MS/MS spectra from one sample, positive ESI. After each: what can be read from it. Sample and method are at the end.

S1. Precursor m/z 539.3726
55.055; 1340 (C4H7+)
67.055; 2419 (C5H7+)
79.055; 2280 (C6H7+)
81.070; 2080 (C6H9+)
91.055; 2230 (C7H7+)
93.070; 2090 (C7H9+)
95.086; 1570 (C7H11+)
105.070; 1890 (C8H9+)
119.086; 1420 (C9H11+)
129.070; 1120 (C10H9+)
131.086; 1130 (C10H11+)
143.086; 1390 (C11H11+)
145.101; 1140 (C11H13+)
155.085; 1390 (C12H11+)
157.101; 1150 (C12H13+)
169.101; 1560 (C13H13+)
171.117; 1200 (C13H15+)
181.101; 1160 (C14H13+)
183.117; 1281 (C14H15+)
447.325; 2200 (C31H43O2+ (loss of C3H8O3))
521.362; 1130 (C34H49O4+ (loss of H2O))
539.373; 10000 (C34H51O5+ precursor)
-> The ion is C34H51O5+. Energy setting: 27.5.

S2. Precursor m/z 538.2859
69.034; 1020 (C4H5O+)
70.066; 870
79.055; 1780 (C6H7+)
81.070; 2000 (C6H9+)
85.029; 820 (C4H5O2+)
91.055; 510 (C7H7+)
93.070; 1120 (C7H9+)
95.086; 1260 (C7H11+)
97.029; 610 (C5H5O2+)
97.065; 670 (C6H9O+)
105.070; 650 (C8H9+)
107.086; 5508 (C8H11+)
109.065; 500 (C7H9O+)
119.085; 500 (C9H11+)
121.101; 2000 (C9H13+)
135.117; 580 (C10H15+)
161.133; 1331 (C12H17+)
163.148; 730 (C12H19+)
179.143; 10000 (C12H19O+)
191.143; 1130 (C13H19O+)
193.159; 690 (C13H21O+)
209.154; 2581 (C13H21O2+)
-> C24H44NO12+; most likely C24H40O12 as [M+NH4]+. No structure assigned. Energy setting: 27.5.

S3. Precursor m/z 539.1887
79.055; 120
81.071; 160 (C6H9+)
93.071; 130
95.086; 140
105.070; 120
107.086; 140
109.101; 120
121.102; 120
137.060; 270 (C8H9O2+)
149.096; 150
175.040; 160 (C10H7O3+)
207.066; 240 (C11H11O4+)
377.136; 3870 (C21H22NaO5+)
539.189; 10000 (C27H32NaO10+ precursor)
-> C27H32NaO10+; most likely C27H32O10 as [M+Na]+. No structure assigned. Energy setting: 27.5.

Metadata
Species named by the depositors: Carya illinoinensis
Acquired on: Q Exactive
Dataset: Reference metabolome of Carya illinoinensis, several tissues, redundant spectra removed
